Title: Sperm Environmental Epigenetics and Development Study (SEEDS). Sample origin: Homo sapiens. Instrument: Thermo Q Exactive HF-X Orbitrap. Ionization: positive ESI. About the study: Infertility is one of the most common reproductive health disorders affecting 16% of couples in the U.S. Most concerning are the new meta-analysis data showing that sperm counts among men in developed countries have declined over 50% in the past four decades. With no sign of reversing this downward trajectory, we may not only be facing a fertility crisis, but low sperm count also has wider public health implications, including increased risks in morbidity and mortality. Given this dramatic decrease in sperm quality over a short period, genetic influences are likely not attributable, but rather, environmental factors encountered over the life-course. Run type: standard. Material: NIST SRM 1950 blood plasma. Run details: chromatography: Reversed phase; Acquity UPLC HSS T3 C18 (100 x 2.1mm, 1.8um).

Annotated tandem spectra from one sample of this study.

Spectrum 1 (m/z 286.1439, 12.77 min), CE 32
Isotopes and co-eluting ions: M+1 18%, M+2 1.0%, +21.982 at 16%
201.055 100 "C12H9O3+ (*C(=O)C=CC=Cc1ccc2c(c1)OCO2)", 286.144 89 "C17H20NO3+ precursor", 135.044 18 "C8H7O2+", 171.044 7 "C11H7O2+", 143.049 6 "C10H7O+", 112.076 5 "C6H10NO+ (*C(=O)N1CCCCC1)", 173.060 4 "C11H9O2+ (*C=CC=Cc1ccc2c(c1)OCO2)", 268.264 4, 115.054 3 "C9H7+"
ID: Neutral formula C17H19NO3 ([M+H]+); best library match Piperine, SMILES O=C(C=CC=Cc1ccc2c(c1)OCO2)N1CCCCC1. (Alkaloids and derivatives)

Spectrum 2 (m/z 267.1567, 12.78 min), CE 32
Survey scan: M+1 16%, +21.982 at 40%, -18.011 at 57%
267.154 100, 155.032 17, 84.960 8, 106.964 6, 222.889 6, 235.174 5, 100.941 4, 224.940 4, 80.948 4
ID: No confident match or formula.

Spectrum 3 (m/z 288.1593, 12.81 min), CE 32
106.086 100 "C4H12NO2+", 88.076 68 "C4H10NO+", 270.279 36, 70.065 26 "C4H8N+", 57.070 23 "C4H9+", 71.086 18 "C5H11+", 102.091 14 "C5H12NO+", 85.101 10 "C6H13+", 203.060 9, 72.067 8
ID: Composition C17H22NO3+; not identified further. Confidence 0.94.

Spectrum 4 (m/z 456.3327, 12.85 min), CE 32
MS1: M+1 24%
456.333 100 "C25H46NO6+ precursor", 85.028 43 "C4H5O2+", 277.216 11 "C18H29O2+", 121.101 10 "C9H13+", 60.081 9 "C3H10N+", 379.249 8 "C22H35O5+ loss of C3H11NO", 135.117 8 "C10H15+", 144.102 6 "C7H14NO2+", 203.882 6, 81.070 5 "C6H9+"
ID: acylcarnitine; CAR 18:2;O2; C25H45NO6; [M+H]+.

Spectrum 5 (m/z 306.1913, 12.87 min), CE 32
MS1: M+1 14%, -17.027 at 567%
83.086 100 "C6H11+", 101.096 37 "C6H13O+", 55.055 30 "C4H7+", 289.165 30 "C14H25O6+ loss of NH3", 207.086 19 "C8H15O6+ loss of C6H13N", 219.868 6, 221.884 6, 163.097 6 "C7H15O4+", 145.086 5 "C7H13O3+", 220.883 4
ID: C14H28NO6+; most likely C14H24O6 as [M+NH4]+. No structure assigned. Confidence 0.99.
Possible structures for C14H24O6 [M+NH4]+ (probability): 1,3,10,12-tetraoxacyclooctadecane-2,11-dione, O=C1OCCCCCCOC(=O)OCCCCCCO1, p=0.49; 6,14-dimethyl-1,3,9,11-tetraoxacyclohexadecane-2,10-dione, CC1CCOC(=O)OCCC(C)CCOC(=O)OCC1, p=0.07; none of these, p=0.44

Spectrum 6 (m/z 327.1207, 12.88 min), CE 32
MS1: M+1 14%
98.984 100 "C2H4KO2+", 174.992 27, 327.118 6 "C14H24KO6+ precursor", 251.001 5, 80.948 4, 313.205 3
ID: C14H24KO6+; most likely C14H24O6 as [M+K]+. No structure assigned. This ion alone may not settle the call. Confidence 0.92.

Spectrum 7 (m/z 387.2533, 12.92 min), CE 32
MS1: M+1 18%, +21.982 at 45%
369.242 100 "C24H33O3+ loss of H2O", 387.256 59 "C24H35O4+ precursor", 351.231 57, 245.153 27 "C16H21O2+", 227.141 21, 333.222 19 "C24H29O+ loss of 3 H2O", 261.186 15, 241.158 14 "C17H21O+", 199.149 12, 123.081 11 "C8H11O+"
ID: Composition C24H35O4+; not identified further. Class: Steroids and steroid derivatives. Confidence 1.00.
Possible structures (probability): 12alpha-hydroxy-3-oxochola-4,6-dien-24-oate, CC(CCC(=O)O)C1CCC2C3C=CC4=CC(=O)CCC4(C)C3CC(O)C12C as [M+H]+, p=0.21; 7alpha,12alpha-dihydroxy-3-oxochol-4-en-24-oate, CC(CCC(=O)O)C1CCC2C3C(O)CC4=CC(=O)CCC4(C)C3CC(O)C12C as [M+H-H2O]+, p=0.03; none of these, p=0.76

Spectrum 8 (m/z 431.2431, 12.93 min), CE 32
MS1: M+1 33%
255.211 100 "C19H27+", 431.249 43, 145.101 28 "C11H13+", 161.132 21 "C12H17+", 159.117 17 "C12H15+", 147.117 12 "C11H15+", 133.102 11 "C10H13+", 105.069 6 "C8H9+", 121.102 5 "C9H13+", 173.131 5
ID: Composition C25H35O6+; not identified further. Class: Steroids and steroid derivatives. Confidence 0.98.

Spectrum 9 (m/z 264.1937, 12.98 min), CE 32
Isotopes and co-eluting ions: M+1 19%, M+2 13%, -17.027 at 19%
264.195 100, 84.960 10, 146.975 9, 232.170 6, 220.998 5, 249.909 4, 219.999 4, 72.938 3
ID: No annotation.

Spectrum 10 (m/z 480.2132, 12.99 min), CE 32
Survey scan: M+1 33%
299.139 100 "C17H19N2O3+", 287.140 74 "C16H19N2O3+", 194.082 45 "C10H12NO3+", 152.071 33 "C8H10NO2+", 80.948 16, 480.215 14 "C26H30N3O6+ precursor", 325.838 13, 187.911 13, 450.109 12, 270.110 11 "C13H18O6+•"
ID: C26H30N3O6+; most likely C26H29N3O6 as [M+H]+. No structure assigned. Class: Tetrapyrroles and derivatives. Confidence 0.92.
Possible structures for C26H29N3O6 [M+H]+ (probability): C=CC1=C(C)C(=Cc2[nH]c(Cc3[nH]c(C=O)c(C)c3CCC(=O)O)c(CCC(=O)O)c2C)NC1=O, p=0.22; C=CC1=C(C)C(=O)NC1=Cc1[nH]c(Cc2[nH]c(C=O)c(C)c2CCC(=O)O)c(CCC(=O)O)c1C, p=0.18; none of these, p=0.60

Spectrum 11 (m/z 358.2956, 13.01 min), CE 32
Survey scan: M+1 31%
85.029 100 "C4H5O2+", 358.295 95 "C20H40NO4+ precursor", 299.222 19 "C17H31O4+ loss of C3H9N", 60.081 9 "C3H10N+", 197.190 6 "C13H25O+", 144.103 4 "C7H14NO2+"
ID: Lipid: CAR 13:0 (C20H39NO4, [M+H]+).

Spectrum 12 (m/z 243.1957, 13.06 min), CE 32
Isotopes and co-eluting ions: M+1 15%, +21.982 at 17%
95.086 100 "C7H11+", 175.148 88 "C13H19+ loss of CH8O3", 109.101 71 "C8H13+", 229.076 40, 193.159 36 "C13H21O+ loss of CH6O2", 83.086 35 "C6H11+", 81.070 34 "C6H9+", 67.055 26 "C5H7+", 97.101 26 "C7H13+", 133.101 21 "C10H13+"
ID: Composition C14H27O3+; not identified further. Confidence 0.99.

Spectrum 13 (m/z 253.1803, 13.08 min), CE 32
197.118 100 "C11H17O3+ loss of C4H8", 141.055 37 "C7H9O3+", 179.107 15 "C11H15O2+ loss of C4H10O", 57.070 10 "C4H9+", 123.044 7 "C7H7O2+", 97.029 6 "C5H5O2+", 84.960 6, 98.985 5, 151.112 3
ID: C15H25O3+; most likely C15H24O3 as [M+H]+. No structure assigned. Confidence 0.94.
Possible structures for C15H24O3 [M+H]+ (probability): 5,7-ditert-butyl-8-oxabicyclo[3.2.1]octane-3,6-dione, CC(C)(C)C1C(=O)C2(C(C)(C)C)CC(=O)CC1O2, p=0.09; CC(C)(C)CC(=O)C=CC=CC(=O)OC(C)(C)C (in silico), p=0.04; none of these, p=0.87

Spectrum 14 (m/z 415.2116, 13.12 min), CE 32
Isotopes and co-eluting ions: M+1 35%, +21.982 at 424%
119.086 100 "C9H11+", 80.949 7, 341.678 5, 80.986 5
ID: Composition C24H31O6+; not identified further. Confidence 0.92.
Possible structures (probability): Schizandrin, COc1cc2c(c(OC)c1OC)-c1c(cc(OC)c(OC)c1OC)CC(C)(O)C(C)C2 as [M+H-H2O]+, p=0.30; Dimethyldibenzylidene sorbitol, Cc1ccc(C2OC3COC(c4ccc(C)c(C)c4)OC3C(C(O)CO)O2)cc1C as [M+H]+, p=0.07; CCc1ccc(C2OC3COC(c4ccc(CC)cc4)OC3C(C(O)CO)O2)cc1 as [M+H]+, p=0.04; none of these, p=0.59

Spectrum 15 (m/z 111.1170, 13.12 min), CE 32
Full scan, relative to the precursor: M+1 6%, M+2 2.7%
69.070 100 "C5H9+ loss of C3H6", 55.055 25 "C4H7+ loss of C4H8", 78.995 15, 83.060 9, 93.071 6, 94.065 6, 82.054 4, 83.049 4
ID: Composition C8H15+; not identified further. Confidence 1.00.
Possible structures for C8H16O [M+H-H2O]+ (probability): Octanal, CCCCCCCC=O, p=0.18; 1-Octen-3-ol, C=CC(O)CCCCC, p=0.06; 2-Octen-4-ol, CC=CC(O)CCCC, p=0.05; 3-Octen-2-ol, CCCCC=CC(C)O, p=0.04; none of these, p=0.67

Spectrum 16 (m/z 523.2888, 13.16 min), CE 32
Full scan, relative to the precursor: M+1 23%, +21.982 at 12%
347.256 100 "C20H36NaO3+", 523.287 29 "C26H44NaO9+ precursor", 329.245 14 "C20H34NaO2+", 217.033 7 "C8H9O7+"
ID: C26H44NaO9+; most likely C26H44O9 as [M+Na]+. No structure assigned. Confidence 0.98.

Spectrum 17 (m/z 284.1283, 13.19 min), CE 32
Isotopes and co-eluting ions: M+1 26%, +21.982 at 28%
201.055 100 "C12H9O3+ loss of C5H9N", 284.128 95 "C17H18NO3+ precursor", 135.044 65 "C8H7O2+", 84.959 23, 238.872 11, 171.044 11 "C11H7O2+", 110.060 8 "C6H8NO+", 269.893 8, 143.049 7 "C10H7O+", 255.882 7
ID: Composition C17H18NO3+; not identified further. Confidence 1.00.

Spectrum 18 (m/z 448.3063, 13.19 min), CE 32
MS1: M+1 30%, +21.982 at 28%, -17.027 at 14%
309.257 100 "C23H33+", 355.263 63 "C24H35O2+ loss of C2H7NO3", 448.306 52 "C26H42NO5+ precursor", 145.101 40 "C11H13+", 337.253 31 "C24H33O+", 430.296 28 "C26H40NO4+ loss of H2O", 373.274 21 "C24H37O3+ loss of C2H5NO2", 149.133 15 "C11H17+", 199.149 12 "C15H19+", 215.181 12
ID: Composition C26H42NO5+; not identified further. Class: Steroids and steroid derivatives. Confidence 1.00.

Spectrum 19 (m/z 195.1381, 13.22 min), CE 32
135.117 100 "C10H15+ loss of C2H4O2", 149.961 55, 105.935 46, 177.128 41 "C12H17O+ loss of H2O", 93.070 36 "C7H9+", 134.958 25, 195.138 22 "C12H19O2+ precursor", 95.086 21 "C7H11+", 149.133 16 "C11H17+ loss of CH2O2", 81.070 15 "C6H9+"
ID: Composition C12H19O2+; not identified further. Confidence 1.00.
Possible structures (probability): Dihydrojasmonic Acid, CCCCCC1C(=O)CCC1CC(=O)O as [M+H-H2O]+, p=0.10; C=C(C)C1CC=C(C)C(OC(C)=O)C1 as [M+H]+, p=0.05; none of these, p=0.85

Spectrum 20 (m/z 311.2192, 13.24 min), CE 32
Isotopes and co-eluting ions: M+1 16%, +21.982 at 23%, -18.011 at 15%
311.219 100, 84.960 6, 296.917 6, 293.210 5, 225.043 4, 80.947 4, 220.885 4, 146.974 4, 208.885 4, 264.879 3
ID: Not annotated.

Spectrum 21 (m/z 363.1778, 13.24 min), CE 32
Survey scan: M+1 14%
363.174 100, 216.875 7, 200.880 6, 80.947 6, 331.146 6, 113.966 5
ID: No annotation.

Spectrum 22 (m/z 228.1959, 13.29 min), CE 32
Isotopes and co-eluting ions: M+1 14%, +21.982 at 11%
95.086 100 "C7H11+", 175.148 95 "C13H19+ loss of 2 H2O + NH3", 109.101 78 "C8H13+", 168.925 60, 203.939 57, 193.159 52 "C13H21O+ loss of H2O + NH3", 215.096 52, 185.928 40, 83.085 37 "C6H11+", 97.101 35 "C7H13+"
ID: Composition C13H26NO2+; not identified further. Confidence 0.99.

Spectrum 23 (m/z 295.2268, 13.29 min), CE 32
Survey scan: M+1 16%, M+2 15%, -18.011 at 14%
295.228 100 "C18H31O3+ precursor", 277.216 52 "C18H29O2+ loss of H2O", 151.112 12 "C10H15O+", 99.080 9 "C6H11O+", 93.070 9 "C7H9+", 71.086 8 "C5H11+", 95.086 8 "C7H11+", 67.054 8 "C5H7+", 81.070 7 "C6H9+", 121.102 6 "C9H13+"
ID: Composition C18H31O3+; not identified further. Class: Fatty Acyls. Confidence 1.00.

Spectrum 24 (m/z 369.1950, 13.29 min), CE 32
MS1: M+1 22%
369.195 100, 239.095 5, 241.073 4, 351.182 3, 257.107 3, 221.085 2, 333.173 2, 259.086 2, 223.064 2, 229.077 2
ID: No confident match or formula.

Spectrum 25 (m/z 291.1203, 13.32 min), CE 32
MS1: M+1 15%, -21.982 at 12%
291.120 100 "C14H20NaO5+ precursor", 273.109 4 "C14H18NaO4+ loss of H2O", 218.866 2, 202.873 1, 208.884 1
ID: C14H20NaO5+; most likely C14H20O5 as [M+Na]+. No structure assigned. This ion alone may not settle the call. Confidence 0.91.

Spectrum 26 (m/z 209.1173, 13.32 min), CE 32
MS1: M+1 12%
209.117 100 "C12H17O3+ precursor", 153.055 33 "C8H9O3+ loss of C4H8", 139.039 21 "C7H7O3+ loss of C5H10", 135.044 11 "C8H7O2+ loss of C4H10O", 57.070 4 "C4H9+", 121.029 2 "C7H5O2+ loss of C5H12O", 84.960 1, 191.107 1
ID: Composition C12H17O3+; not identified further. Confidence 1.00.

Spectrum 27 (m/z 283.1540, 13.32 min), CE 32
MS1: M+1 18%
209.117 100 "C12H17O3+ loss of C3H6O2", 223.133 24 "C13H19O3+ loss of C2H4O2", 251.128 22 "C14H19O4+ loss of CH4O", 153.055 4
ID: Composition C15H23O5+; not identified further. Confidence 1.00.

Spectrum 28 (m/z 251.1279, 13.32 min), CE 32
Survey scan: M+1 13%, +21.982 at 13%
209.117 100 "C12H17O3+ loss of C2H2O", 153.055 9 "C8H9O3+ loss of C6H10O", 139.039 6 "C7H7O3+"
ID: Composition C14H19O4+; not identified further. Confidence 1.00.

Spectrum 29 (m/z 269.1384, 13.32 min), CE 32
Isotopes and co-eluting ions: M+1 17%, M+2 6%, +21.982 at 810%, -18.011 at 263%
209.117 100 "C12H17O3+ loss of C2H4O2", 251.128 15 "C14H19O4+ loss of H2O", 153.054 5 "C8H9O3+"
ID: C14H21O5+; most likely C14H20O5 as [M+H]+. No structure assigned. Confidence 0.95.

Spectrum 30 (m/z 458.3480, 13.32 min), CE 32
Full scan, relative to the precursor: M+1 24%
458.349 100 "C25H48NO6+ precursor", 85.028 58 "C4H5O2+", 315.253 18 "C18H35O4+", 60.081 8 "C3H10N+", 144.103 5, 381.266 4, 251.238 4 "C17H31O+", 81.070 4 "C6H9+", 95.085 4 "C7H11+", 50.924 3
ID: CAR 18:1;O2, C25H47NO6, [M+H]+; acylcarnitine by its class-specific fragments.

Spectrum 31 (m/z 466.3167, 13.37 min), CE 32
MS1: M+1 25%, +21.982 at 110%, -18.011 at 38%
412.284 100 "C26H38NO3+ loss of 3 H2O", 337.253 58 "C24H33O+", 319.241 26 "C24H31+", 430.295 17 "C26H40NO4+ loss of 2 H2O", 76.040 17 "C2H6NO2+", 209.134 15, 213.164 13 "C16H21+", 158.081 13 "C7H12NO3+ (*C(C)CCC(=O)NCC(=O)O)", 227.142 11, 199.148 8 "C15H19+"
ID: Putatively glycocholic acid (C26H43NO6, [M+H]+): C12(C)CCC(O)CC1CC(O)C1C2CC(O)C2(C)C(C(C)CCC(=O)NCC(=O)O)CCC12. Belongs to Lipids and lipid-like molecules > Steroids and steroid derivatives.

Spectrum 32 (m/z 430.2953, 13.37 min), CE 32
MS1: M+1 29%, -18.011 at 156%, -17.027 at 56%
412.285 100 "C26H38NO3+ loss of H2O", 337.253 64 "C24H33O+ loss of C2H7NO3", 319.242 31 "C24H31+", 209.133 20 "C16H17+", 158.082 20 "C7H12NO3+", 76.039 19 "C2H6NO2+", 430.298 19 "C26H40NO4+ precursor", 213.164 14 "C16H21+", 199.148 13 "C15H19+", 227.139 13
ID: Composition C26H40NO4+; not identified further. Class: Steroids and steroid derivatives. Confidence 1.00.

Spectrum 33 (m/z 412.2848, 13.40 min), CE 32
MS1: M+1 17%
412.285 100 "C26H38NO3+ precursor", 337.252 68 "C24H33O+ loss of C2H5NO2", 319.242 31 "C24H31+ loss of C2H7NO3", 158.081 23 "C7H12NO3+", 209.132 20 "C16H17+", 76.039 18 "C2H6NO2+", 213.165 14 "C16H21+", 227.136 13, 199.148 12 "C15H19+", 227.188 10
ID: Composition C26H38NO3+; not identified further. Class: Steroids and steroid derivatives. Possibly formed in the source. Confidence 0.99.

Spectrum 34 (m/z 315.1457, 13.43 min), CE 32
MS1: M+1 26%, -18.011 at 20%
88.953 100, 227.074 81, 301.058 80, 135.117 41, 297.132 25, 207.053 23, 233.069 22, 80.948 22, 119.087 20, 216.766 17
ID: Not annotated.

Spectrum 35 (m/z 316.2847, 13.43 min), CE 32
106.086 100 "C4H12NO2+", 88.076 49 "C4H10NO+", 57.070 21 "C4H9+", 70.065 16 "C4H8N+", 71.086 16 "C5H11+", 85.101 10 "C6H13+", 79.074 6, 298.311 4, 79.086 3
ID: Composition C18H38NO3+; not identified further. Confidence 1.00.
Possible structures for C18H37NO3 [M+H]+ (probability): N,N-bis(2-hydroxyethyl)tetradecanamide, CCCCCCCCCCCCCC(=O)N(CCO)CCO, p=0.25; none of these, p=0.75

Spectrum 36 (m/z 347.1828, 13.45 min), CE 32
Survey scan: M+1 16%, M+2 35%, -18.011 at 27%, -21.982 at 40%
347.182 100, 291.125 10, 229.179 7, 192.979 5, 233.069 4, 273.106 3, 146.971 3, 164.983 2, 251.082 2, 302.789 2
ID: Unassigned.

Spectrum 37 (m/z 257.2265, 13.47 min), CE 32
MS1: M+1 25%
257.226 100 "C19H29+ precursor", 161.133 22 "C12H17+ loss of C7H12", 147.117 21 "C11H15+", 175.147 14 "C13H19+ loss of C6H10", 135.117 10 "C10H15+", 109.101 9 "C8H13+", 95.086 9 "C7H11+", 121.101 9 "C9H13+", 242.932 9, 149.132 8 "C11H17+"
ID: Composition C19H29+; not identified further. Confidence 1.00.
Possible structures (probability): Androstane-3,17-diol, CC12CCC3C(CCC4CC(O)CCC43C)C1CCC2O as [M+H-2H2O]+, p=0.08; CC12CCCC1C1CC=C3CC(O)CCC3(C)C1CC2 as [M+H-H2O]+, p=0.08; CC12CCCC=C1CCC1C2CCC2(C)C(O)CCC12 as [M+H-H2O]+, p=0.08; none of these, p=0.76

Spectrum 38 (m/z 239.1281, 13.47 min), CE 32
221.117 100 "C13H17O3+ loss of H2O", 193.123 86 "C12H17O2+ loss of CH2O2", 137.060 17 "C8H9O2+", 165.055 12 "C9H9O3+ loss of C4H10O", 225.043 10, 224.966 7, 57.070 6 "C4H9+", 84.960 5, 165.129 4, 151.113 4
ID: C13H19O4+; most likely C13H18O4 as [M+H]+. No structure assigned. Confidence 0.97.
